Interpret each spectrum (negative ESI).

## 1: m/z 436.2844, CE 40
# +++ >20%
78.9592 [O3P-], 140.0123 [C2H7NO4P-], 196.0385 [C5H11NO5P-], 239.2385 [C16H31O-], 436.2844 [precursor]
# + <5%
122.0016, 152.9963, 237.2229, 375.2313
What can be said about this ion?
Composition C21H43NO6P-; not identified further. Likely class: Glycerophospholipids. It comes off at 10.1 min.

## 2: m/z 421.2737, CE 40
# +++ >20%
78.9592 [O3P-], 125.0013 [C2H6O4P-], 181.0277 [C5H10O5P-], 239.2385 [C16H31O-], 421.2735 [precursor]
# ++ 5-20%
152.9963 [C3H6O5P-]
Annotation?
Composition C21H42O6P-; not identified further. Likely class: Glycerophospholipids. It comes off at 10.2 min.

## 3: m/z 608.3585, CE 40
# +++ >20%
78.9592 [O3P-], 152.9963 [C3H6O5P-], 608.3585 [precursor]
# ++ 5-20%
96.9697 [H2O4P-], 283.2647 [C18H35O2-], 324.0862 [C11H19NO8P-]
Best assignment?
Level 4: C29H56NO10P | [M-H]-. It comes off at 10.2 min.

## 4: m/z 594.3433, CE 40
# +++ >20%
78.9592 [O3P-], 87.0453 [C4H7O2-], 131.0353 [C5H7O4-], 140.0122 [C2H7NO4P-], 152.9962 [C3H6O5P-], 196.0384 [C5H11NO5P-], 283.2645 [C18H35O2-], 462.2994 [C23H45NO6P-], 594.3422 [precursor]
# ++ 5-20%
69.0348 [C4H5O-], 208.9789, 265.2542 [C18H33O-], 281.2491 [C18H33O2-], 303.7971, 401.2457 [C21H38O5P-], 436.2832 [C21H43NO6P-], 480.3109 [C23H47NO7P-], 504.3107 [C25H47NO7P- (C3H6O3 lost)]
Annotation?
Ion formula probably C28H53NO10P-. Likely class: Glycerophospholipids. It comes off at 10.2 min.

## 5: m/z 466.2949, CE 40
# +++ >20%
78.9592 [O3P-], 269.2491 [C17H33O2-], 466.2937 [precursor]
# ++ 5-20%
140.0123 [C2H7NO4P-], 196.0385 [C5H11NO5P-]
What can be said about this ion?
Fragments are those of a lysophosphatidylethanolamine. Mass fits LPE 17:0, C22H46NO7P, as [M-H]-. The spectrum gives chain length, not branching or attachment site. It comes off at 10.2 min.

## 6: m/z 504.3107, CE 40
# +++ >20%
78.9592 [O3P-], 307.2650 [C20H35O2-], 436.2844 [C21H43NO6P- (C4H4O lost)], 504.3107 [precursor]
# ++ 5-20%
140.0123 [C2H7NO4P-], 196.0386 [C5H11NO5P-], 239.2389 [C16H31O-]
# + <5%
152.9966, 303.7968
Best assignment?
Lipid: LPE 20:2 (C25H48NO7P, [M-H]-). It comes off at 10.2 min.

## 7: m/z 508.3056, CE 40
# +++ >20%
78.9592 [O3P-], 283.2648 [C18H35O2-], 508.3057 [precursor]
# ++ 5-20%
152.9965 [C3H6O5P-], 208.9763, 303.8012
# + <5%
53.9380, 76.9409, 91.9469, 94.8833, 161.0586, 379.0554
Which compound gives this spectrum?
Ion C24H47NO8P-, likely [M-H]- of C24H48NO8P; structure open. Likely class: Glycerophospholipids. It comes off at 10.2 min.
Ranked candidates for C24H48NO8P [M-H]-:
- CCCCCCCCCCCCCCCCCC(=O)OCC(O)COP(=O)(O)OCCNC=O (in silico) (0.20)
- CCCCCCCCCCCCCCCCCC(=O)OCC(COP(=O)(O)OCCN)OC=O (0.04)
- not listed (0.76)

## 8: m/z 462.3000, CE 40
# +++ >20%
78.9592 [O3P-], 140.0123 [C2H7NO4P-], 196.0385 [C5H11NO5P-], 462.3001 [precursor]
# ++ 5-20%
265.2541 [C18H33O-]
# + <5%
122.0016, 152.9964, 401.2471
Annotation?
Composition C23H45NO6P-; not identified further. Likely class: Glycerophospholipids. May be an in-source fragment of scan 4. It comes off at 10.2 min.

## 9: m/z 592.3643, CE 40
# +++ >20%
78.9592 [O3P-], 307.2650 [C20H35O2-], 532.3417 [C27H51NO7P- (C2H4O2 lost)]
# ++ 5-20%
112.9861, 224.0701 [C7H15NO5P-]
# + <5%
152.9964 [C3H6O5P-], 168.0437, 208.9831, 242.0803, 303.7983, 307.2856
Which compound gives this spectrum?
Level 3: LPC 20:2 | C28H54NO7P | [M+HCOO]-. It comes off at 10.2 min.

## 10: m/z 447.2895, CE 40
# +++ >20%
78.9592 [O3P-], 125.0013 [C2H6O4P-], 181.0277 [C5H10O5P-], 447.2890 [precursor]
# ++ 5-20%
152.9963 [C3H6O5P-], 265.2542 [C18H33O-]
# + <5%
208.9800, 303.8041, 401.2481
Annotation?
Ion C23H44O6P-, likely [M-H]- of C23H45O6P; structure open. Likely class: Glycerophospholipids. It comes off at 10.2 min.
Ranked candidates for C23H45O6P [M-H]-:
- CCCCCCCCC=CCCCCCCC=COCC(O)COP(=O)(O)OCC (in silico) (0.18)
- not listed (0.82)

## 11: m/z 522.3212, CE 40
# +++ >20%
78.9592 [O3P-], 152.9964 [C3H6O5P-], 283.2649 [C18H35O2-], 522.3208 [precursor]
# ++ 5-20%
303.8064
# + <5%
73.9534, 95.0211, 152.9696, 153.0162, 182.0233, 189.9419, 238.0491, 476.0189, 510.7086, 516.3845
Best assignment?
Ion C25H49NO8P-, likely [M-H]- of C25H50NO8P; structure open. Likely class: Glycerophospholipids. It comes off at 10.2 min.
Ranked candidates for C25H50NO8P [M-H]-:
- CCCCCCCCCCCCCCCCCC(=O)OCC(O)COP(=O)(O)OCCNC(C)=O (0.49)
- not listed (0.51)

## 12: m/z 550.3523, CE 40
# +++ >20%
78.9592 [O3P-], 168.0435 [C4H11NO4P-], 224.0697 [C7H15NO5P-], 265.2541 [C18H33O-], 490.3311 [C25H49NO6P- (C2H4O2 lost)]
# ++ 5-20%
152.9965 [C3H6O5P-], 208.9811, 283.2650 [C18H35O2-], 303.7910, 303.8106, 401.2492
# + <5%
50.9324, 208.9717, 237.7385, 273.2880, 284.2686, 285.2709, 490.2908
Best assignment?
Composition C27H53NO8P-; not identified further. Likely class: Glycerophospholipids. It comes off at 10.3 min.

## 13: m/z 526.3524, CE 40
# +++ >20%
78.9592 [O3P-], 466.3311 [C23H49NO6P- (C2H4O2 lost)]
# ++ 5-20%
168.0437 [C4H11NO4P-], 208.9814, 377.2474 [C19H38O5P-]
# + <5%
112.9860, 208.9715, 226.0879, 283.8347, 303.8054, 391.2373, 395.2587
Identity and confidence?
Composition C25H53NO8P-; not identified further. Likely class: Glycerophospholipids. It comes off at 10.3 min.

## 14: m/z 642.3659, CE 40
# +++ >20%
78.9593 [O3P-], 152.9966 [C3H6O5P-], 283.2650 [C18H35O2-], 480.3109 [C23H47NO7P-], 642.3666 [precursor]
# ++ 5-20%
71.0766, 83.0505 [C5H7O-], 99.9218, 172.0232, 196.0390 [C5H11NO5P-], 208.9815, 211.1751, 221.9558, 303.7973, 355.9687, 357.2814, 445.8065, 495.5382
Which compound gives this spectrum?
Composition C29H57NO12P-; not identified further. Likely class: Glycerophospholipids. It comes off at 10.3 min.

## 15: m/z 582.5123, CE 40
# +++ >20%
237.2231 [C16H29O-], 280.2654 [C18H34NO-], 536.5055 [C34H66NO3- (CH2O2 lost)]
# ++ 5-20%
78.9592, 254.2496 [C16H32NO-], 263.2384 [C18H31O-], 277.0401, 296.2597 [C18H34NO2-], 303.8036, 488.4827 [C33H62NO- (C2H6O4 lost)]
# + <5%
69.8812, 76.0802, 234.9920, 308.0529, 327.9347, 330.1996, 399.6603
Which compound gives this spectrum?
Composition C35H68NO5-; not identified further. Likely class: Sphingolipids. It comes off at 10.4 min.

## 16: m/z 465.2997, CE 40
# +++ >20%
283.2649 [C18H35O2-], 465.2994 [precursor]
# ++ 5-20%
78.9592 [O3P-], 181.0277 [C5H10O5P-]
# + <5%
125.0013, 152.9963, 199.0380
Which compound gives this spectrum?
Ion C23H46O7P-, likely [M-H]- of C23H47O7P; structure open. Likely class: Glycerophospholipids. It comes off at 10.4 min.
Ranked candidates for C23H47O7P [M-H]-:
- CCCCCCCCCCCCCCCCCC(=O)OCC(O)COP(=O)(O)OCC (in silico) (0.17)
- not listed (0.83)

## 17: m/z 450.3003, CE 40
# +++ >20%
78.9593 [O3P-], 140.0124 [C2H7NO4P-], 196.0387 [C5H11NO5P-], 253.2541 [C17H33O-], 450.3001 [precursor]
# + <5%
50.0346, 122.0018, 152.9963 [C3H6O5P-], 251.2382, 303.7989, 389.2467
Annotation?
Composition C22H45NO6P-; not identified further. Likely class: Glycerophospholipids. It comes off at 10.4 min.

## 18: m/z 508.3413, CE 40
# +++ >20%
78.9592 [O3P-], 283.2647 [C18H35O2-]
# ++ 5-20%
224.0699 [C7H15NO5P-], 508.3416 [precursor]
# + <5%
152.9963, 168.0436
What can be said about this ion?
Composition C25H51NO7P-; not identified further. Likely class: Glycerophospholipids. It comes off at 10.4 min.

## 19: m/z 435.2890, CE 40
# +++ >20%
78.9592 [O3P-], 110.9856 [CH4O4P-], 167.0118 [C4H8O5P-], 267.2699 [C18H35O-], 435.2891 [precursor]
# ++ 5-20%
104.9746 [C2H2O3P-], 208.9756
# + <5%
52.8933, 81.0329, 266.8630, 298.1640, 303.7928, 428.0493
Which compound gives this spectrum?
Composition C22H44O6P-; not identified further. It comes off at 10.5 min.

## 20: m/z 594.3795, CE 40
# +++ >20%
78.9592 [O3P-], 309.2807 [C20H37O2-], 534.3567 [C27H53NO7P- (C2H4O2 lost)]
# ++ 5-20%
152.9965 [C3H6O5P-], 224.0699 [C7H15NO5P-], 281.2501 [C18H33O2-], 303.7931
# + <5%
80.0031, 84.0354, 86.9535, 95.9540, 101.8853, 183.9216, 268.7506, 336.3477, 367.1247, 444.2402
Identity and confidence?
Level 3: LPC 20:1 | C28H56NO7P | [M+HCOO]-. It comes off at 10.5 min.

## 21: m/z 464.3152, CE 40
# +++ >20%
78.9592 [O3P-], 140.0123 [C2H7NO4P-], 196.0385 [C5H11NO5P-], 267.2697 [C18H35O-], 464.3156 [precursor]
# + <5%
122.0017, 152.9964 [C3H6O5P-], 265.2542, 403.2632
What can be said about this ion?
Composition C23H47NO6P-; not identified further. Likely class: Glycerophospholipids. It comes off at 10.7 min.

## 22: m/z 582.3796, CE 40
# +++ >20%
297.2804 [C19H37O2-], 522.3566 [C26H53NO7P- (C2H4O2 lost)]
# ++ 5-20%
78.9593 [O3P-], 208.9748, 224.0698 [C7H15NO5P-], 303.7894, 303.8067
# + <5%
85.0525, 310.9026, 317.3529, 338.7175, 461.1340, 490.2160, 511.5389
What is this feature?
LPC 19:0, C27H56NO7P, [M+HCOO]-; lysophosphatidylcholine by its class-specific fragments. Branching and the place of the chain on the backbone are not determined. It comes off at 10.7 min.

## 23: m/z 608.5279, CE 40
# +++ >20%
308.2959 [C20H38NO-], 562.5227 [C36H68NO3- (CH2O2 lost)]
# ++ 5-20%
76.1028, 101.9980, 111.9225, 113.0641, 142.9792, 235.2075 [C16H27O-], 265.2552 [C18H33O-], 282.2818 [C18H36NO-], 303.7925, 516.8843
Which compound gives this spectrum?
Composition C37H70NO5-; not identified further. Likely class: Fatty Acyls. It comes off at 11.0 min.

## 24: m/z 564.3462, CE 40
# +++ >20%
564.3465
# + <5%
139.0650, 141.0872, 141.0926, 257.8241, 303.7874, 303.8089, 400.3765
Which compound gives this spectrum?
No confident match or formula. It comes off at 11.4 min.

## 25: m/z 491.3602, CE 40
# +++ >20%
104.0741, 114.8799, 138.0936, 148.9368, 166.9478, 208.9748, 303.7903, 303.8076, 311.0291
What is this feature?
No annotation. It comes off at 11.5 min.

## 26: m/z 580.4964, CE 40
# +++ >20%
237.2229 [C16H29O-], 280.2648 [C18H34NO-], 534.4898 [C34H64NO3- (CH2O2 lost)]
# ++ 5-20%
235.2074 [C16H27O-], 254.2501 [C16H32NO-], 255.2336 [C16H31O2-], 261.2231 [C18H29O-], 296.2600 [C18H34NO2-], 303.8076, 367.7156, 373.3848 [C27H49-]
# + <5%
98.9942, 123.8620, 192.9425, 260.0509, 281.7464, 303.7882, 318.2781
Best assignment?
Composition C35H66NO5-; not identified further. Likely class: Fatty Acyls. It comes off at 11.5 min.

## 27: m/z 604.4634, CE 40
# +++ >20%
79.9575, 80.9653 [HO3S-], 350.2380 [C17H36NO4S-], 392.2481 [C19H38NO5S-], 604.4631 [precursor]
# ++ 5-20%
208.9758, 303.8055, 333.2116 [C17H33O4S-]
# + <5%
50.9003, 51.0079, 58.0232, 111.8855, 115.0042, 145.0889, 263.7934, 392.1444, 498.5132
What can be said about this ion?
Ion C33H66NO6S-, likely [M-H]- of C33H67NO6S; structure open. Likely class: Fatty Acyls. It comes off at 11.9 min.

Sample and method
Species: Homo sapiens
Acquired on: Thermo Q Exactive HF-X Orbitrap
Sample metadata: treatment: untreated control; method: reversed phase C18, negative mode; material: monocytes (cultured cells); chromatography: Reversed phase; ACQUITY UPLC BEH C18 (100 x 2.1mm,1.7um)
Project: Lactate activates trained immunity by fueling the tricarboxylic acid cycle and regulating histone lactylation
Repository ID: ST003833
